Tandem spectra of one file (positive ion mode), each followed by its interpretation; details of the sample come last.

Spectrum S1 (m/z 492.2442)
S [above 30% of base peak]: 163.060 [C6H11O5+] 151.112 [C10H15O+] 145.050 [C6H9O4+] 127.039 [C6H7O3+] 123.117 [C9H15+] 109.029 [C6H5O2+] 103.039 [C4H7O3+] 99.045 [C5H7O2+] 85.029 [C4H5O2+] 81.071 [C6H9+].
Interpretation: Ion C22H38NO11+, likely [M+NH4]+ of C22H34O11; structure open. Confidence 0.96. CE 27.5.

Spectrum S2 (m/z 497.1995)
W [below 10%]: 289.053 [C9H14NaO9+] 209.154 [C13H21O2+] 167.143 [C11H19O+] 151.112 [C10H15O+] 83.050 [C5H7O+] 55.055 [C4H7+]. M [10-30%]: 453.210 [C21H34NaO9+] 411.199 [C19H32NaO8+] 249.146 [C13H22NaO3+]. S [above 30% of base peak]: 497.200 [precursor].
Interpretation: Ion C22H34NaO11+, likely [M+Na]+ of C22H34O11; structure open. Confidence 0.98. CE 27.5.

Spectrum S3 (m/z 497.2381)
W [below 10%]: 267.122 211.096 [C11H15O4+] 193.086 [C11H13O3+] 163.039 154.131 153.128 123.044 [C7H7O2+] 107.086 81.071. S [above 30% of base peak]: 167.070 [C9H11O3+].
Interpretation: Ion formula C25H37O10+; adduct and structure open. Confidence 0.99. CE 27.5.

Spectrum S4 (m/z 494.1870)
M [10-30%]: 207.065 [C11H11O4+]. S [above 30% of base peak]: 183.065 165.055 [C9H9O3+] 133.050 [C5H9O4+] 123.044 115.039 [C5H7O3+] 97.029 [C5H5O2+] 87.045 [C4H7O2+] 85.029 [C4H5O2+] 69.034 [C4H5O+].
Interpretation: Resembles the [M+NH4]+ spectrum of Darendoside A (OCC1OC(OCCc2ccc(O)cc2)C(OC2OCC(O)(CO)C2O)C(O)C1O, m/z 450.1970); the precursor differs by +CO2. Formula C20H28O13, [M+NH4]+. Reads as a carboxyl group added. The scaffold is a hypothesis. CE 27.5.

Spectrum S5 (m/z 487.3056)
S [above 30% of base peak]: 203.143 [C14H19O+] 161.133 [C12H17+] 119.086 [C9H11+] 109.102 [C8H13+] 107.086 [C8H11+] 105.070 [C8H9+] 95.086 [C7H11+] 93.071 [C7H9+] 91.055 [C7H7+] 81.071 [C6H9+].
Interpretation: Ion formula C29H43O6+; adduct and structure open. Confidence 0.98. CE 27.5.

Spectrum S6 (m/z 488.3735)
S [above 30% of base peak]: 471.348 [C30H47O4+] 453.336 [C30H45O3+] 435.327 [C30H43O2+] 201.163 [C15H21+] 187.148 [C14H19+] 119.086 [C9H11+] 109.102 [C8H13+] 107.086 [C8H11+] 95.086 [C7H11+] 81.070 [C6H9+].
Interpretation: Ion C30H50NO4+, likely [M+NH4]+ of C30H46O4; structure open. Confidence 0.97. CE 27.5.

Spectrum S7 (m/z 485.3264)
S [above 30% of base peak]: 467.318 [C30H43O4+] 449.306 [C30H41O3+] 421.311 [C29H41O2+] 159.117 [C12H15+] 145.101 [C11H13+] 133.101 [C10H13+] 119.086 [C9H11+] 107.086 [C8H11+] 105.070 [C8H9+] 95.086 [C7H11+].
Interpretation: Level 3: related to the [M+H-H2O]+ ion of Asiatic Acid, CC1CCC2(C(=O)O)CCC3(C)C(=CCC4C5(C)CC(O)C(O)C(C)(CO)C5CCC43C)C2C1C, with +O -H2 (+13.9793 Da). That gives C30H45O5+. Suggests CH2 oxidized to a carbonyl. The link is tentative. CE 27.5.

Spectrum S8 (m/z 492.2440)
W [below 10%]: 109.102 [C8H13+] 85.029 [C4H5O2+] 83.086 [C6H11+]. M [10-30%]: 167.143 [C11H19O+] 153.091 [C9H13O2+] 151.112 [C10H15O+] 99.045 [C5H7O2+] 55.055 [C4H7+]. S [above 30% of base peak]: 209.154 [C13H21O2+] 95.050 [C6H7O+].
Interpretation: Ion C22H38NO11+, likely [M+NH4]+ of C22H34O11; structure open. Confidence 0.99. CE 27.5.

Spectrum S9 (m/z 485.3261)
M [10-30%]: 467.316 [C30H43O4+] 259.133 207.174 189.163 [C14H21+] 173.096 [C12H13O+] 133.101 [C10H13+] 119.086 [C9H11+] 107.086 [C8H11+] 95.086 [C7H11+]. S [above 30% of base peak]: 485.326 [precursor].
Interpretation: Level 3: related to the [M+H-H2O]+ ion of Asiatic Acid, CC1CCC2(C(=O)O)CCC3(C)C(=CCC4C5(C)CC(O)C(O)C(C)(CO)C5CCC43C)C2C1C, with +O -H2 (+13.9793 Da). Ion formula C30H45O5+. Reads as CH2 oxidized to a carbonyl. Treat the relationship as a lead only. CE 27.5.

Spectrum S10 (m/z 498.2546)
S [above 30% of base peak]: 187.133 [C10H19O3+] 169.122 [C10H17O2+] 151.112 [C10H15O+] 133.050 [C5H9O4+] 115.039 [C5H7O3+] 97.029 [C5H5O2+] 87.045 [C4H7O2+] 85.029 [C4H5O2+] 81.071 [C6H9+] 69.034 [C4H5O+].
Interpretation: Ion C21H40NO12+, likely [M+NH4]+ of C21H36O12; structure open. Confidence 0.99. CE 27.5.

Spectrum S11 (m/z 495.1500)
W [below 10%]: 255.065 [C15H11O4+] 133.028 [C8H5O2+] 123.044 [C7H7O2+]. M [10-30%]: 315.086 [C17H15O6+] 259.097 [C15H15O4+] 167.034 [C8H7O4+] 161.023 [C9H5O3+]. S [above 30% of base peak]: 333.097 [C17H17O7+] 287.091 [C16H15O5+] 137.060 [C8H9O2+].
Interpretation: Ion formula C23H27O12+; adduct and structure open. Likely class: Flavonoids. Confidence 0.99. CE 27.5.

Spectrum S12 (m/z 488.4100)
W [below 10%]: 135.117 [C10H15+]. M [10-30%]: 133.101 [C10H13+] 121.102 [C9H13+] 119.086 [C9H11+] 109.102 [C8H13+] 107.086 [C8H11+] 95.086 [C7H11+] 93.071 [C7H9+] 81.071 [C6H9+]. S [above 30% of base peak]: 443.352 [C29H47O3+].
Interpretation: Ion formula C31H54NO3+; adduct and structure open. Confidence 1.00. CE 27.5.

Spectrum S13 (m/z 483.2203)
W [below 10%]: 439.231 [C21H36NaO8+] 287.038 [C9H12NaO9+] 245.063 [C8H14NaO7+] 203.053 [C6H12NaO6+] 121.101 [C9H13+] 107.086 [C8H11+] 95.086 [C7H11+] 85.066. M [10-30%]: 289.053 [C9H14NaO9+]. S [above 30% of base peak]: 483.220 [precursor].
Interpretation: Ion C22H36NaO10+, likely [M+Na]+ of C22H36O10; structure open. Confidence 0.94. CE 27.5.

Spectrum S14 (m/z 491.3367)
W [below 10%]: 123.117 [C9H15+] 122.073 119.086 109.102 [C8H13+] 95.086 81.071 [C6H9+] 67.055. M [10-30%]: 137.096 [C9H13O+]. S [above 30% of base peak]: 165.091 [C10H13O2+].
Interpretation: Tentative composition C29H47O6+. Likely class: Prenol lipids. Confidence 0.83. CE 27.5.

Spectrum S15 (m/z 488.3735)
S [above 30% of base peak]: 423.327 [C29H43O2+] 189.164 [C14H21+] 121.101 [C9H13+] 119.086 [C9H11+] 109.102 [C8H13+] 107.086 [C8H11+] 95.086 [C7H11+] 93.070 [C7H9+] 81.070 [C6H9+] 67.055 [C5H7+].
Interpretation: Ion C30H50NO4+, likely [M+NH4]+ of C30H46O4; structure open. Likely class: Prenol lipids. Confidence 0.93. CE 27.5.

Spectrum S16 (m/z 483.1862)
M [10-30%]: 273.113 [C16H17O4+] 259.097 [C15H15O4+] 241.086 [C15H13O3+] 69.071 [C5H9+]. S [above 30% of base peak]: 291.123 [C16H19O5+] 215.070 [C13H11O3+] 173.024 163.039 [C9H7O3+] 161.024 [C9H5O3+] 97.065 [C6H9O+].
Interpretation: Ion C23H31O11+, likely [M+H]+ of C23H30O11; structure open. Confidence 0.92. CE 27.5.

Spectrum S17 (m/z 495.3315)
S [above 30% of base peak]: 477.322 [C28H45O6+] 459.311 [C28H43O5+] 249.112 [C14H17O4+] 237.112 [C13H17O4+] 223.097 [C12H15O4+] 195.065 [C10H11O4+] 189.091 [C12H13O2+] 95.086 [C7H11+] 81.071 [C6H9+] 67.055 [C5H7+].
Interpretation: Ion formula C28H47O7+; adduct and structure open. Confidence 0.98. CE 27.5.

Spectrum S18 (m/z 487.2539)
S [above 30% of base peak]: 441.336 221.190 [C15H25O+] 207.174 [C14H23O+] 189.164 [C14H21+] 135.117 [C10H15+] 119.086 [C9H11+] 107.086 [C8H11+] 95.086 [C7H11+] 85.029 [C4H5O2+] 81.071 [C6H9+].
Interpretation: Ion formula C24H39O10+; adduct and structure open. Confidence 0.94. CE 27.5.

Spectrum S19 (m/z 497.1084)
M [10-30%]: 497.107 [precursor] 480.187 277.050 [C17H9O4+] 199.075 [C13H11O2+] 193.065 [C14H9O+] 165.070 [C13H9+]. S [above 30% of base peak]: 323.055 [C18H11O6+] 295.060 [C17H11O5+] 249.055 [C16H9O3+] 221.060 [C15H9O2+].
Interpretation: Ion formula C25H21O11+; adduct and structure open. Confidence 0.97. CE 27.5.

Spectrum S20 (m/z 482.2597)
M [10-30%]: 145.050 [C6H9O4+] 133.050 [C5H9O4+] 115.039 [C5H7O3+] 69.034 [C4H5O+]. S [above 30% of base peak]: 135.117 [C10H15+] 107.086 [C8H11+] 97.029 [C5H5O2+] 93.070 [C7H9+] 85.029 [C4H5O2+] 73.029 [C3H5O2+].
Interpretation: Ion C21H40NO11+, likely [M+NH4]+ of C21H36O11; structure open. Likely class: Prenol lipids. Confidence 0.99. CE 27.5.

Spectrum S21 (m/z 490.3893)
S [above 30% of base peak]: 455.353 [C30H47O3+] 437.342 [C30H45O2+] 147.117 [C11H15+] 145.101 [C11H13+] 121.101 [C9H13+] 109.102 [C8H13+] 107.086 [C8H11+] 95.086 [C7H11+] 81.071 [C6H9+] 67.055 [C5H7+].
Interpretation: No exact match. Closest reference: Alisol B 23-acetate, CC(=O)OC(CC(C)C1=C2CC(O)C3C4(C)CCC(=O)C(C)(C)C4CCC3(C)C2(C)CC1)C1OC1(C)C ([M+NH4]+ 532.3997), shifted by -42.0106 (-C2H2O). Formula C30H48O4, [M+NH4]+. The link is tentative. CE 27.5.

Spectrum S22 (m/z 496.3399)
W [below 10%]: 478.329 [C24H49NO6P+] 98.985 71.074 57.071. M [10-30%]: 496.341 [precursor] 125.000 [C2H6O4P+] 60.082 [C3H10N+]. S [above 30% of base peak]: 184.073 [C5H15NO4P+] 104.107 [C5H14NO+] 86.097 [C5H12N+].
Interpretation: Level 3: LPC 16:0 | C24H50NO7P | [M+H]+. CE 27.5.

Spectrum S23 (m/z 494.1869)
M [10-30%]: 183.065 57.034 [C3H5O+]. S [above 30% of base peak]: 165.055 [C9H9O3+] 133.050 [C5H9O4+] 123.044 115.039 [C5H7O3+] 97.029 [C5H5O2+] 87.045 [C4H7O2+] 85.029 [C4H5O2+] 69.034 [C4H5O+].
Interpretation: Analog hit: Darendoside A | OCC1OC(OCCc2ccc(O)cc2)C(OC2OCC(O)(CO)C2O)C(O)C1O | [M+NH4]+ | delta +43.9898 | +CO2. Formula C20H28O13, [M+NH4]+. Suggests a carboxyl group added. The link is tentative. CE 27.5.

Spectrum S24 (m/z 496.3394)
W [below 10%]: 104.107 98.985 71.073 60.081 [C3H10N+]. M [10-30%]: 125.000 [C2H6O4P+] 86.097 [C5H12N+]. S [above 30% of base peak]: 184.073 [C5H15NO4P+].
Interpretation: [M+H]+ of LPC 16:0, C24H50NO7P (rule-based lipid annotation). CE 27.5.

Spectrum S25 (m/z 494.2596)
M [10-30%]: 109.102 [C8H13+] 95.086 [C7H11+] 85.029 [C4H5O2+] 60.045. S [above 30% of base peak]: 332.279 [C18H38NO4+] 211.169 [C13H23O2+] 193.159 [C13H21O+] 175.148 [C13H19+] 135.117 [C10H15+] 133.101 [C10H13+].
Interpretation: Ion formula C22H40NO11+; adduct and structure open. Confidence 0.97. CE 27.5.

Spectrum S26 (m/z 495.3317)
M [10-30%]: 237.112 [C13H17O4+] 181.050 [C9H9O4+] 95.086 [C7H11+] 69.071 [C5H9+]. S [above 30% of base peak]: 495.332 [precursor] 477.322 [C28H45O6+] 459.311 [C28H43O5+] 223.097 [C12H15O4+] 195.065 [C10H11O4+] 81.071 [C6H9+].
Interpretation: Ion formula C28H47O7+; adduct and structure open. Confidence 0.98. CE 27.5.

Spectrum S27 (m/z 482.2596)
M [10-30%]: 145.050 [C6H9O4+] 135.117 [C10H15+] 127.039 [C6H7O3+] 107.086 [C8H11+] 93.071 [C7H9+] 69.034 [C4H5O+]. S [above 30% of base peak]: 153.128 [C10H17O+] 97.029 [C5H5O2+] 85.029 [C4H5O2+] 73.029 [C3H5O2+].
Interpretation: Ion C21H40NO11+, likely [M+NH4]+ of C21H36O11; structure open. Confidence 0.98. CE 27.5.

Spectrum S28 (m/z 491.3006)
S [above 30% of base peak]: 491.304 [precursor] 119.086 [C9H11+] 105.070 [C8H9+] 95.050 [C6H7O+] 93.070 [C7H9+] 91.055 [C7H7+] 81.071 [C6H9+] 81.034 [C5H5O+] 79.055 [C6H7+] 67.055 [C5H7+].
Interpretation: Ion formula C28H43O7+; adduct and structure open. Confidence 0.93. CE 27.5.

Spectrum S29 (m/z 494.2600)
M [10-30%]: 119.086 [C9H11+] 109.029 [C6H5O2+]. S [above 30% of base peak]: 231.050 [C9H11O7+] 145.050 [C6H9O4+] 127.039 [C6H7O3+] 105.019 [C3H5O4+] 97.029 [C5H5O2+] 87.008 [C3H3O3+] 85.029 [C4H5O2+] 69.034 [C4H5O+].
Interpretation: Ion C22H40NO11+, likely [M+NH4]+ of C22H36O11; structure open. Confidence 0.98. CE 27.5.

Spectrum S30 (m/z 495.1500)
W [below 10%]: 255.065 [C15H11O4+] 133.028 [C8H5O2+] 123.044 [C7H7O2+]. M [10-30%]: 315.086 [C17H15O6+] 259.097 [C15H15O4+] 167.034 [C8H7O4+] 161.023 [C9H5O3+]. S [above 30% of base peak]: 333.097 [C17H17O7+] 287.091 [C16H15O5+] 137.060 [C8H9O2+].
Interpretation: Ion formula C23H27O12+; adduct and structure open. Likely class: Flavonoids. Confidence 0.99. CE 27.5.

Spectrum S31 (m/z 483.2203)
W [below 10%]: 465.210 [C22H34NaO9+] 397.220 [C19H34NaO7+] 289.053 [C9H14NaO9+] 235.167 [C13H24NaO2+] 121.102 [C9H13+] 95.086 [C7H11+] 93.071 [C7H9+] 81.071 [C6H9+]. M [10-30%]: 439.230 [C21H36NaO8+]. S [above 30% of base peak]: 483.220 [precursor].
Interpretation: Ion C22H36NaO10+, likely [M+Na]+ of C22H36O10; structure open. Confidence 0.95. CE 27.5.

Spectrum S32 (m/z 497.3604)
W [below 10%]: 145.102 [C11H13+] 107.086 [C8H11+] 95.086 [C7H11+] 93.071 [C7H9+] 85.029 [C4H5O2+] 81.071 [C6H9+] 79.055 [C6H7+] 67.055 [C5H7+] 55.055 [C4H7+]. S [above 30% of base peak]: 497.363 [precursor].
Interpretation: Ion C30H50NaO4+, likely [M+Na]+ of C30H50O4; structure open. Confidence 0.92. CE 27.5.

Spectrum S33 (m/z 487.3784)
S [above 30% of base peak]: 451.360 189.164 [C14H21+] 133.101 [C10H13+] 121.102 [C9H13+] 119.086 [C9H11+] 109.102 [C8H13+] 107.086 [C8H11+] 95.086 [C7H11+] 93.071 [C7H9+] 81.071 [C6H9+].
Interpretation: Ion formula C31H51O4+; adduct and structure open. Confidence 1.00. CE 27.5.

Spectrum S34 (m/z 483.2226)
M [10-30%]: 133.101 [C10H13+] 127.039 [C6H7O3+] 119.086 [C9H11+] 105.070 [C8H9+] 95.086 [C7H11+] 69.034 [C4H5O+]. S [above 30% of base peak]: 235.169 [C15H23O2+] 217.159 [C15H21O+] 189.164 [C14H21+] 85.029 [C4H5O2+].
Interpretation: Ion formula C24H35O10+; adduct and structure open. Likely class: Prenol lipids. Confidence 0.97. CE 27.5.

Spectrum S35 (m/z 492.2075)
M [10-30%]: 145.050 [C6H9O4+] 135.065 [C5H11O4+] 133.101 [C10H13+] 127.039 [C6H7O3+] 109.029 [C6H5O2+] 85.029 [C4H5O2+] 81.034 [C5H5O+] 71.050 [C4H7O+]. S [above 30% of base peak]: 97.029 [C5H5O2+] 89.060 [C4H9O2+].
Interpretation: Ion C21H34NO12+, likely [M+NH4]+ of C21H30O12; structure open. Confidence 0.98. CE 27.5.

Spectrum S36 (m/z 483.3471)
S [above 30% of base peak]: 437.345 189.164 [C14H21+] 187.148 [C14H19+] 175.148 [C13H19+] 133.101 [C10H13+] 121.101 [C9H13+] 119.086 [C9H11+] 107.086 [C8H11+] 95.086 [C7H11+] 81.071 [C6H9+].
Interpretation: Ion formula C31H47O4+; adduct and structure open. Likely class: Prenol lipids. Confidence 1.00. CE 27.5.

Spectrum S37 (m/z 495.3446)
W [below 10%]: 459.327 153.052 [C6H10NaO3+] 109.101 [C8H13+] 95.086 [C7H11+] 81.070 [C6H9+] 71.086 [C5H11+] 69.071 [C5H9+] 67.055 [C5H7+]. M [10-30%]: 477.334 [C30H46NaO3+]. S [above 30% of base peak]: 495.345 [precursor].
Interpretation: Ion C30H48NaO4+, likely [M+Na]+ of C30H48O4; structure open. Confidence 0.98. CE 27.5.
Chance of each structure for C30H48O4 [M+Na]+: C=C1C(=CC=C2CCCC3(C)C2CCC3C(C)C(=O)CCCC(O)(CC)CC)CC(O)CC1O, p=0.06; C=C1C(=CC=C2CCCC3(C)C2CCC3C(C)CCCC(C)(C)O)CC(O)C2CC(CO)OC12, p=0.04; C=C1CC(CCC(=O)O)C(O)CC1=CC=C1CCCC2(C)C1CCC2C(C)CCCC(C)(C)O, p=0.03; none of these, p=0.87

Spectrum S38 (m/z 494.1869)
W [below 10%]: 163.060 [C6H11O5+] 61.029 [C2H5O2+]. M [10-30%]: 121.029 109.029 [C6H5O2+] 69.034 [C4H5O+]. S [above 30% of base peak]: 153.055 [C8H9O3+] 145.050 [C6H9O4+] 127.039 [C6H7O3+] 97.029 [C5H5O2+] 85.029 [C4H5O2+].
Interpretation: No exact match. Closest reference: a known compound, C=CCc1ccc(OC2OC(COC3OC(CO)C(O)C(O)C3O)C(O)C(O)C2O)c(O)c1 ([M+NH4]+ 492.2076), shifted by +1.9793 (+O -CH2). Likely C20H28O13, observed as [M+NH4]+. Treat the relationship as a lead only. CE 27.5.

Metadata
Organism listed for the study: Ilex latifolia
Mass spectrometer: Q Exactive
Dataset: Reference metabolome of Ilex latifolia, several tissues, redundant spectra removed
